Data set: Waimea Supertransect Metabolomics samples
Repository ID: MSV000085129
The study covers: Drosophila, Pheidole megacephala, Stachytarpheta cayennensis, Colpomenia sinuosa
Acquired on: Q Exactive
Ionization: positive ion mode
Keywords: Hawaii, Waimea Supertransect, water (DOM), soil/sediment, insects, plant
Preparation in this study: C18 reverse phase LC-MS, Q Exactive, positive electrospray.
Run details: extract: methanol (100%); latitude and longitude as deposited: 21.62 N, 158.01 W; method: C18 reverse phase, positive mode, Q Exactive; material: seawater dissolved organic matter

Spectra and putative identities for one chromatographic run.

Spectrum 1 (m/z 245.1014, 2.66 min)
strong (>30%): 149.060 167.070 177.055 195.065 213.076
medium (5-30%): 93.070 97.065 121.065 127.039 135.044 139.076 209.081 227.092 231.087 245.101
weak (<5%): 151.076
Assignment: Likely formula C11H16O6 ([M+H]+, ion C11H17O6+). Confidence 0.98.
Peak formulas, by exact mass: 245.101: C11H17O6+ (precursor); 231.087: C10H15O6+ (CH2 lost); 227.092: C11H15O5+ (H2O lost); 213.076: C10H13O5+ (CH4O lost); 209.081: C11H13O4+ (2 H2O lost); 195.065: C10H11O4+ (CH6O2 lost); 177.055: C10H9O3+ (CH8O3 lost); 167.070: C9H11O3+ (C2H6O3 lost); 151.076: C9H11O2+ (C2H6O4 lost); 149.060: C9H9O2+ (C2H8O4 lost); 139.076: C8H11O2+; 135.044: C8H7O2+; 127.039: C6H7O3+; 121.065: C8H9O+; 97.065: C6H9O+; 93.070: C7H9+

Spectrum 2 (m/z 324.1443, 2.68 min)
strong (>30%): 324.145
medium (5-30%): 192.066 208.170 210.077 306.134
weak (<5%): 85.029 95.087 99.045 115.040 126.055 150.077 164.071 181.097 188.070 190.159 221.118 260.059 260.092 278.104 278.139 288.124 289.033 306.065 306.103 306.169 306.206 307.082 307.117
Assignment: Composition C16H22NO6+; not identified further. Confidence 0.98.
Peak formulas, by exact mass: 324.145: C16H22NO6+ (precursor); 306.134: C16H20NO5+ (H2O lost); 288.124: C16H18NO4+ (2 H2O lost); 278.139: C15H20NO4+ (CH2O2 lost); 278.104: C14H16NO5+ (C2H6O lost); 260.092: C14H14NO4+ (C2H8O2 lost); 221.118: C13H17O3+; 210.077: C10H12NO4+; 208.170: C13H22NO+; 192.066: C10H10NO3+; 190.159: C13H20N+; 188.070: C11H10NO2+; 164.071: C9H10NO2+; 150.077: C5H12NO4+; 126.055: C6H8NO2+; 115.040: C5H7O3+; 99.045: C5H7O2+; 85.029: C4H5O2+

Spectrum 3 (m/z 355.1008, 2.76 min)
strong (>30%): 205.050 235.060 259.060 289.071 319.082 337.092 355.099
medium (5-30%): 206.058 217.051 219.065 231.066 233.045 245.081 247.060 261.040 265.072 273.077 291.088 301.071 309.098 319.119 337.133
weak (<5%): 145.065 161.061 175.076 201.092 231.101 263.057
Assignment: [M+H]+ of C16H18O9. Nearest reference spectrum Isobiflorin, Cc1cc(=O)c2c(O)cc(O)c(C3OC(CO)C(O)C(O)C3O)c2o1; the fit is partial, so an isomer is as likely.
Peak formulas, by exact mass: 355.099: C16H19O9+ (precursor); 337.092: C16H17O8+ (H2O lost); 319.082: C16H15O7+ (2 H2O lost); 301.071: C16H13O6+ (3 H2O lost); 289.071: C15H13O6+ (CH6O3 lost); 273.077: C15H13O5+ (CH6O4 lost); 265.072: C13H13O6+ (C3H6O3 lost); 259.060: C14H11O5+ (C2H8O4 lost); 245.081: C14H13O4+; 235.060: C12H11O5+; 233.045: C12H9O5+; 231.066: C13H11O4+; 219.065: C12H11O4+; 217.051: C12H9O4+; 205.050: C11H9O4+; 161.061: C10H9O2+

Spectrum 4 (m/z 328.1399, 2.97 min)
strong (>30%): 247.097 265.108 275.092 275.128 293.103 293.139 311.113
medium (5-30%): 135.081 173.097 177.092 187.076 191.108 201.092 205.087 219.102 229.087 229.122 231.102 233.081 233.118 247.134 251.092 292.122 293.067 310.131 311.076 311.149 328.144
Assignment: Composition C15H22NO7+; not identified further. Confidence 1.00.
Peak formulas, by exact mass: 328.144: C15H22NO7+ (precursor); 311.113: C15H19O7+ (NH3 lost); 310.131: C15H20NO6+ (H2O lost); 293.103: C15H17O6+ (H2O + NH3 lost); 275.092: C15H15O5+ (2 H2O + NH3 lost); 265.108: C14H17O5+ (CH5NO2 lost); 251.092: C13H15O5+ (C2H7NO2 lost); 247.097: C14H15O4+ (CH7NO3 lost); 233.118: C14H17O3+ (CH5NO4 lost); 233.081: C13H13O4+ (C2H9NO3 lost); 231.102: C14H15O3+ (CH7NO4 lost); 229.087: C14H13O3+ (CH9NO4 lost); 219.102: C13H15O3+; 205.087: C12H13O3+; 201.092: C13H13O2+; 191.108: C12H15O2+; 187.076: C12H11O2+; 177.092: C11H13O2+; 173.097: C12H13O+; 135.081: C9H11O+

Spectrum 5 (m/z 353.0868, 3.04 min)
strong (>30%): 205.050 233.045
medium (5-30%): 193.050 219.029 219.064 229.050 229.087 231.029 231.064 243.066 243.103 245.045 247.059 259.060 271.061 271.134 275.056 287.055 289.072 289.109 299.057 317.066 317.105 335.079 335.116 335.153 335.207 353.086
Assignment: Composition C16H17O9+; not identified further. Confidence 1.00.
Peak formulas, by exact mass: 353.086: C16H17O9+ (precursor); 335.079: C16H15O8+ (H2O lost); 317.066: C16H13O7+ (2 H2O lost); 299.057: C16H11O6+ (3 H2O lost); 289.072: C15H13O6+ (CH2O2 + H2O lost); 287.055: C15H11O6+ (CH6O3 lost); 275.056: C14H11O6+ (C2H6O3 lost); 271.061: C15H11O5+ (CH6O4 lost); 259.060: C14H11O5+ (C2H6O4 lost); 245.045: C13H9O5+; 243.066: C14H11O4+; 233.045: C12H9O5+; 231.029: C12H7O5+; 229.087: C14H13O3+; 229.050: C13H9O4+; 219.029: C11H7O5+; 205.050: C11H9O4+; 193.050: C10H9O4+

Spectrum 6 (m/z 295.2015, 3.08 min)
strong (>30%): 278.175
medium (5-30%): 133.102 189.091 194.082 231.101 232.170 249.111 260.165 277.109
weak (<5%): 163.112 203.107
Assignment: Composition C16H27N2O3+; not identified further. Confidence 0.98.
Peak formulas, by exact mass: 278.175: C16H24NO3+ (NH3 lost); 260.165: C16H22NO2+ (H2O + NH3 lost); 232.170: C15H22NO+ (CH5NO2 lost); 203.107: C13H15O2+ (C3H12N2O lost); 194.082: C10H12NO3+; 163.112: C11H15O+; 133.102: C10H13+

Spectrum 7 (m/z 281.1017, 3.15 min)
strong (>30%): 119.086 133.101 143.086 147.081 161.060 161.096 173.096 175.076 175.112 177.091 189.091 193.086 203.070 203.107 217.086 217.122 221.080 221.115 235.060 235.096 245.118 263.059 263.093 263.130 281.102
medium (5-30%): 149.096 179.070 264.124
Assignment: Composition C14H17O6+; not identified further. Confidence 0.94.
Peak formulas, by exact mass: 281.102: C14H17O6+ (precursor); 263.093: C14H15O5+ (H2O lost); 235.060: C12H11O5+ (C2H6O lost); 203.107: C13H15O2+ (CH2O4 lost); 203.070: C12H11O3+ (C2H6O3 lost); 193.086: C11H13O3+ (C3H4O3 lost); 189.091: C12H13O2+ (C2H4O4 lost); 179.070: C10H11O3+; 177.091: C11H13O2+; 175.112: C12H15O+; 175.076: C11H11O2+; 173.096: C12H13O+; 161.096: C11H13O+; 161.060: C10H9O2+; 149.096: C10H13O+; 147.081: C10H11O+; 143.086: C11H11+; 133.101: C10H13+; 119.086: C9H11+

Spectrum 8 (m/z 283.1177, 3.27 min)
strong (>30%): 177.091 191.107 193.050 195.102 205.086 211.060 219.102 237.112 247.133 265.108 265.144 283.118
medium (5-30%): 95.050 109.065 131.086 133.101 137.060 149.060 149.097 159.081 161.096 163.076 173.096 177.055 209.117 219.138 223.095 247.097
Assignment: Composition C14H19O6+; not identified further. Confidence 0.99.
Peak formulas, by exact mass: 283.118: C14H19O6+ (precursor); 265.108: C14H17O5+ (H2O lost); 247.097: C14H15O4+ (2 H2O lost); 237.112: C13H17O4+ (CH2O2 lost); 219.102: C13H15O3+ (CH2O2 + H2O lost); 211.060: C10H11O5+ (C4H8O lost); 209.117: C12H17O3+ (C2H2O3 lost); 205.086: C12H13O3+ (C2H6O3 lost); 195.102: C11H15O3+ (C3H4O3 lost); 193.050: C10H9O4+ (C4H10O2 lost); 191.107: C12H15O2+ (C2H4O4 lost); 177.091: C11H13O2+; 177.055: C10H9O3+; 173.096: C12H13O+; 163.076: C10H11O2+; 161.096: C11H13O+; 159.081: C11H11O+; 149.097: C10H13O+; 149.060: C9H9O2+; 137.060: C8H9O2+; 133.101: C10H13+; 131.086: C10H11+; 109.065: C7H9O+; 95.050: C6H7O+

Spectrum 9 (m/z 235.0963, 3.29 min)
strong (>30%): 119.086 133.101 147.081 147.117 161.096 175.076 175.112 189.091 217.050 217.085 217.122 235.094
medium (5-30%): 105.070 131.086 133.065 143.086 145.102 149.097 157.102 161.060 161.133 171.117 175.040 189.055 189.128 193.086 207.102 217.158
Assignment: Unknown.

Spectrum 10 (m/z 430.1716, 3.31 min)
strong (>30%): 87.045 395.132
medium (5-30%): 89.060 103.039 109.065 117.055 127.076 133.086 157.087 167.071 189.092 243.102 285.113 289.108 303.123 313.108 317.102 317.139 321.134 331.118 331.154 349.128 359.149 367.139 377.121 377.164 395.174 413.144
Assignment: Likely formula C19H24O10 ([M+NH4]+, ion C19H28NO10+). Confidence 0.94.
Peak formulas, by exact mass: 367.139: C18H23O8+ (CH5NO2 lost); 349.128: C18H21O7+ (CH7NO3 lost); 331.118: C18H19O6+ (CH9NO4 lost); 321.134: C17H21O6+; 317.139: C18H21O5+; 317.102: C17H17O6+; 313.108: C18H17O5+; 303.123: C17H19O5+; 289.108: C16H17O5+; 285.113: C17H17O4+; 189.092: C12H13O2+; 167.071: C9H11O3+; 157.087: C8H13O3+; 133.086: C6H13O3+; 127.076: C7H11O2+; 117.055: C5H9O3+; 109.065: C7H9O+; 103.039: C4H7O3+; 89.060: C4H9O2+; 87.045: C4H7O2+

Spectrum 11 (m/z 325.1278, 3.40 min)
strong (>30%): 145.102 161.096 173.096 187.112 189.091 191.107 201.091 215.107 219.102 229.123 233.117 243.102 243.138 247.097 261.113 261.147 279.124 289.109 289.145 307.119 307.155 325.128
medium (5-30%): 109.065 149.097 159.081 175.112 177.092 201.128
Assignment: Composition C16H21O7+; not identified further. Confidence 1.00.
Peak formulas, by exact mass: 325.128: C16H21O7+ (precursor); 307.119: C16H19O6+ (H2O lost); 289.109: C16H17O5+ (2 H2O lost); 279.124: C15H19O5+ (CH2O2 lost); 261.113: C15H17O4+ (CH2O2 + H2O lost); 247.097: C14H15O4+ (C2H6O3 lost); 243.102: C15H15O3+ (CH6O4 lost); 229.123: C15H17O2+ (CH4O5 lost); 219.102: C13H15O3+; 215.107: C14H15O2+; 201.128: C14H17O+; 201.091: C13H13O2+; 191.107: C12H15O2+; 189.091: C12H13O2+; 187.112: C13H15O+; 177.092: C11H13O2+; 175.112: C12H15O+; 173.096: C12H13O+; 161.096: C11H13O+; 159.081: C11H11O+; 149.097: C10H13O+; 145.102: C11H13+; 109.065: C7H9O+

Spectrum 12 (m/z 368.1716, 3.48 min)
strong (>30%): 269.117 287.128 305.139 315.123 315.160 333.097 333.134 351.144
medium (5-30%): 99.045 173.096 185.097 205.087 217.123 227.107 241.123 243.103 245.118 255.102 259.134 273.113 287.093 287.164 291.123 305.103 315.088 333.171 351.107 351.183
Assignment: Likely formula C18H22O7 ([M+NH4]+, ion C18H26NO7+). Confidence 0.95.
Peak formulas, by exact mass: 351.144: C18H23O7+ (NH3 lost); 333.134: C18H21O6+ (H2O + NH3 lost); 315.123: C18H19O5+ (2 H2O + NH3 lost); 305.139: C17H21O5+ (CH5NO2 lost); 305.103: C16H17O6+ (C2H9NO lost); 291.123: C16H19O5+ (C2H7NO2 lost); 287.128: C17H19O4+ (CH7NO3 lost); 287.093: C16H15O5+ (C2H11NO2 lost); 273.113: C16H17O4+ (C2H9NO3 lost); 269.117: C17H17O3+ (CH9NO4 lost); 259.134: C16H19O3+; 255.102: C16H15O3+; 245.118: C15H17O3+; 243.103: C15H15O3+; 241.123: C16H17O2+; 227.107: C15H15O2+; 217.123: C14H17O2+; 205.087: C12H13O3+; 185.097: C13H13O+; 173.096: C12H13O+; 99.045: C5H7O2+

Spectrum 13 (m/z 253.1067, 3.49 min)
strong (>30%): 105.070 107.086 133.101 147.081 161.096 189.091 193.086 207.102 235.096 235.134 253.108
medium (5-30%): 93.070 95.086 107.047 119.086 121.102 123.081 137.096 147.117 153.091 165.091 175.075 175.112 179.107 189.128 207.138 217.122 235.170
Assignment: Composition C13H17O5+; not identified further. Confidence 0.99.
Peak formulas, by exact mass: 253.108: C13H17O5+ (precursor); 235.096: C13H15O4+ (H2O lost); 207.102: C12H15O3+ (CH2O2 lost); 193.086: C11H13O3+ (C2H4O2 lost); 189.091: C12H13O2+ (CH2O2 + H2O lost); 179.107: C11H15O2+ (C2H2O3 lost); 175.112: C12H15O+ (CH2O4 lost); 175.075: C11H11O2+ (C2H6O3 lost); 165.091: C10H13O2+ (C3H4O3 lost); 161.096: C11H13O+ (C2H4O4 lost); 153.091: C9H13O2+; 147.117: C11H15+; 147.081: C10H11O+; 137.096: C9H13O+; 133.101: C10H13+; 123.081: C8H11O+; 121.102: C9H13+; 119.086: C9H11+; 107.086: C8H11+; 105.070: C8H9+; 95.086: C7H11+; 93.070: C7H9+

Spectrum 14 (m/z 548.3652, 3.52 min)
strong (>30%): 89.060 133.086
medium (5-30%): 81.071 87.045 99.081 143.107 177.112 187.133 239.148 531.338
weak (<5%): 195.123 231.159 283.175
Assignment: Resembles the [M+NH4]+ spectrum of undecaethylene glycol (OCCOCCOCCOCCOCCOCCOCCOCCOCCOCCOCCO, m/z 520.3328); the precursor differs by +C2H4. Formula C24H50O12, [M+NH4]+. The link is tentative.
Peak formulas, by exact mass: 531.338: C24H51O12+ (NH3 lost); 177.112: C8H17O4+; 133.086: C6H13O3+; 89.060: C4H9O2+; 87.045: C4H7O2+

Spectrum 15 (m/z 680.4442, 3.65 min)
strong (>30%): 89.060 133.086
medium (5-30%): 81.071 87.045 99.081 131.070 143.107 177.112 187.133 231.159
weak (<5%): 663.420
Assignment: Likely formula C30H62O15 ([M+NH4]+, ion C30H66NO15+). Confidence 0.98.
Peak formulas, by exact mass: 663.420: C30H63O15+ (NH3 lost); 231.159: C12H23O4+; 187.133: C10H19O3+; 177.112: C8H17O4+; 143.107: C8H15O2+; 133.086: C6H13O3+; 131.070: C6H11O3+; 99.081: C6H11O+; 89.060: C4H9O2+; 87.045: C4H7O2+; 81.071: C6H9+
Ranked candidates for C30H62O15 [M+NH4]+: CCC(COCCOCCOCCOCCO)(COCCOCCOCCOCCO)COCCOCCOCCOCCO (in silico) 0.10; OCCOCCOCCOCCOCCOCCOCCCCOCCOCCOCCOCCOCCOCCOCCO 0.04; other 0.86

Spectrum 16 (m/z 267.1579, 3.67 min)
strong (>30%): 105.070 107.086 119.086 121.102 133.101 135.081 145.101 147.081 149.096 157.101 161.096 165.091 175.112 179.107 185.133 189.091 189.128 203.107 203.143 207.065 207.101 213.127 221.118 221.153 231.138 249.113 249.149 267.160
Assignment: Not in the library, but it fragments like parthenolide (C=C1C(=O)OC2C1CCC(C)=CCCC1(C)OC21) offset by +18.0106 = +H2O. Ion formula C15H23O4+. Likely change: water added: a hydrated form, or a less dehydrated ion of the same compound. Treat the relationship as a lead only.
Peak formulas, by exact mass: 267.160: C15H23O4+ (precursor); 249.149: C15H21O3+ (H2O lost); 231.138: C15H19O2+ (2 H2O lost); 221.118: C13H17O3+ (C2H6O lost); 213.127: C15H17O+ (3 H2O lost); 207.101: C12H15O3+ (C3H8O lost); 203.143: C14H19O+ (CH2O2 + H2O lost); 203.107: C13H15O2+ (C2H8O2 lost); 189.128: C13H17O+ (C2H6O3 lost); 189.091: C12H13O2+ (C3H10O2 lost); 185.133: C14H17+ (CH6O4 lost); 179.107: C11H15O2+ (C4H8O2 lost); 175.112: C12H15O+ (C3H8O3 lost); 165.091: C10H13O2+; 161.096: C11H13O+; 157.101: C12H13+; 149.096: C10H13O+; 147.081: C10H11O+; 145.101: C11H13+; 135.081: C9H11O+; 133.101: C10H13+; 121.102: C9H13+; 119.086: C9H11+; 107.086: C8H11+; 105.070: C8H9+

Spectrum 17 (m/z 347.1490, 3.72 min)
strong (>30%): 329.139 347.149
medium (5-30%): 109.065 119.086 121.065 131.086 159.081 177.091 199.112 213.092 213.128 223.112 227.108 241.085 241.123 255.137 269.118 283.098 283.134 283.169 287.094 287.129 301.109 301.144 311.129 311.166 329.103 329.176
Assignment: Composition C19H23O6+; not identified further. Confidence 1.00.
Peak formulas, by exact mass: 347.149: C19H23O6+ (precursor); 329.139: C19H21O5+ (H2O lost); 311.129: C19H19O4+ (2 H2O lost); 301.144: C18H21O4+ (CH2O2 lost); 301.109: C17H17O5+ (C2H6O lost); 287.129: C17H19O4+ (C2H4O2 lost); 287.094: C16H15O5+ (C3H8O lost); 283.134: C18H19O3+ (CH2O2 + H2O lost); 283.098: C17H15O4+ (C2H8O2 lost); 269.118: C17H17O3+ (C2H6O3 lost); 241.123: C16H17O2+; 227.108: C15H15O2+; 223.112: C16H15O+; 213.128: C15H17O+; 213.092: C14H13O2+; 199.112: C14H15O+; 177.091: C11H13O2+; 159.081: C11H11O+; 131.086: C10H11+; 121.065: C8H9O+; 119.086: C9H11+; 109.065: C7H9O+

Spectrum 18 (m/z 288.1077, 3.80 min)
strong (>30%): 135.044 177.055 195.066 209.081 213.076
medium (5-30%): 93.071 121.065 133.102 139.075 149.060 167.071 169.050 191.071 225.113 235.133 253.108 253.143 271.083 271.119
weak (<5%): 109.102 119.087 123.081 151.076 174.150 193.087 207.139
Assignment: Likely formula C12H14O7 ([M+NH4]+, ion C12H18NO7+). Confidence 0.75.
Peak formulas, by exact mass: 271.083: C12H15O7+ (NH3 lost); 213.076: C10H13O5+ (C2H5NO2 lost); 209.081: C11H13O4+ (CH5NO3 lost); 195.066: C10H11O4+ (C2H7NO3 lost); 193.087: C11H13O3+ (CH5NO4 lost); 191.071: C11H11O3+ (CH7NO4 lost); 177.055: C10H9O3+; 169.050: C8H9O4+; 167.071: C9H11O3+; 151.076: C9H11O2+; 149.060: C9H9O2+; 139.075: C8H11O2+; 135.044: C8H7O2+; 133.102: C10H13+; 123.081: C8H11O+; 121.065: C8H9O+; 119.087: C9H11+; 109.102: C8H13+; 93.071: C7H9+

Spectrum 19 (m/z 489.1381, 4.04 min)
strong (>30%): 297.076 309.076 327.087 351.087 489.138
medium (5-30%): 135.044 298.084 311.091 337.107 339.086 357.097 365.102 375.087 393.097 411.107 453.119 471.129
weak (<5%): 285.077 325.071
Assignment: Likely formula C24H24O11 ([M+H]+, ion C24H25O11+). Likely class: Flavonoids. Confidence 1.00.
Peak formulas, by exact mass: 489.138: C24H25O11+ (precursor); 471.129: C24H23O10+ (H2O lost); 453.119: C24H21O9+ (2 H2O lost); 393.097: C22H17O7+ (C2H8O4 lost); 375.087: C22H15O6+; 365.102: C21H17O6+; 357.097: C19H17O7+; 351.087: C20H15O6+; 339.086: C19H15O6+; 337.107: C20H17O5+; 327.087: C18H15O6+; 325.071: C18H13O6+; 311.091: C18H15O5+; 309.076: C18H13O5+; 297.076: C17H13O5+; 285.077: C16H13O5+; 135.044: C8H7O2+
Ranked candidates for C24H24O11 [M+H]+: COc1ccc(-c2cc(=O)c3c(O)cc(O)c(C4OC(COC(C)=O)C(O)C(O)C4O)c3o2)cc1 (in silico) 0.13; other 0.87

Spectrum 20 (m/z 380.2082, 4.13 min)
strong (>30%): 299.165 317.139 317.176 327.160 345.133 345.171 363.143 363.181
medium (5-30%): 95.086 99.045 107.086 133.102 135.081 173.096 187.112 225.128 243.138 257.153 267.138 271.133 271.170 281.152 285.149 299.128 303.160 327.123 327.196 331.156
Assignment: Likely formula C20H26O6 ([M+NH4]+, ion C20H30NO6+). Confidence 0.94.
Peak formulas, by exact mass: 363.181: C20H27O6+ (NH3 lost); 345.171: C20H25O5+ (H2O + NH3 lost); 331.156: C19H23O5+ (CH7NO lost); 327.160: C20H23O4+ (2 H2O + NH3 lost); 317.176: C19H25O4+ (CH5NO2 lost); 317.139: C18H21O5+ (C2H9NO lost); 303.160: C18H23O4+ (C2H7NO2 lost); 299.165: C19H23O3+ (CH7NO3 lost); 299.128: C18H19O4+ (C2H11NO2 lost); 285.149: C18H21O3+ (C2H9NO3 lost); 271.170: C18H23O2+; 271.133: C17H19O3+; 267.138: C18H19O2+; 243.138: C16H19O2+; 187.112: C13H15O+; 173.096: C12H13O+; 135.081: C9H11O+; 133.102: C10H13+; 107.086: C8H11+; 99.045: C5H7O2+; 95.086: C7H11+

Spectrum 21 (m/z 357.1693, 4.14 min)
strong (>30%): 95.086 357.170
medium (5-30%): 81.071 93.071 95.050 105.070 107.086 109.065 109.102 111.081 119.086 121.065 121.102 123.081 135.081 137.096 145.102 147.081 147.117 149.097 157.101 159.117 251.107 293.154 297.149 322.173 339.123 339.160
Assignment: Composition C21H25O5+; not identified further. Confidence 0.96.
Peak formulas, by exact mass: 357.170: C21H25O5+ (precursor); 339.160: C21H23O4+ (H2O lost); 297.149: C19H21O3+ (C2H4O2 lost); 293.154: C20H21O2+ (CH2O2 + H2O lost); 251.107: C17H15O2+; 159.117: C12H15+; 157.101: C12H13+; 149.097: C10H13O+; 147.117: C11H15+; 147.081: C10H11O+; 145.102: C11H13+; 137.096: C9H13O+; 135.081: C9H11O+; 123.081: C8H11O+; 121.102: C9H13+; 121.065: C8H9O+; 119.086: C9H11+; 111.081: C7H11O+; 109.102: C8H13+; 109.065: C7H9O+; 107.086: C8H11+; 105.070: C8H9+; 95.086: C7H11+; 95.050: C6H7O+; 93.071: C7H9+; 81.071: C6H9+

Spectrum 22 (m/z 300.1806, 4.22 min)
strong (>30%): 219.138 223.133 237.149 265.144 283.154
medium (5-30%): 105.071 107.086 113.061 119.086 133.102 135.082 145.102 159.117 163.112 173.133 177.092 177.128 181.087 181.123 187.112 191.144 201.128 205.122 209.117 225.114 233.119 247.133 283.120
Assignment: Level 3: related to the [M+NH4]+ ion of 3-[4-methyl-1-(2-methylpropanoyl)-3-oxocyclohexyl]butanoic acid, CC(C)C(=O)C1(C(C)CC(=O)O)CCC(C)C(=O)C1, with +O -H2 (+13.9793 Da). Formula C15H22O5, [M+NH4]+. The scaffold is a hypothesis.
Peak formulas, by exact mass: 283.154: C15H23O5+ (NH3 lost); 265.144: C15H21O4+ (H2O + NH3 lost); 247.133: C15H19O3+ (2 H2O + NH3 lost); 237.149: C14H21O3+ (CH5NO2 lost); 219.138: C14H19O2+ (CH7NO3 lost); 209.117: C12H17O3+ (C3H9NO2 lost); 205.122: C13H17O2+ (C2H9NO3 lost); 201.128: C14H17O+ (CH9NO4 lost); 191.144: C13H19O+; 187.112: C13H15O+; 181.123: C11H17O2+; 181.087: C10H13O3+; 177.128: C12H17O+; 173.133: C13H17+; 163.112: C11H15O+; 145.102: C11H13+; 135.082: C9H11O+; 133.102: C10H13+; 119.086: C9H11+; 107.086: C8H11+; 105.071: C8H9+
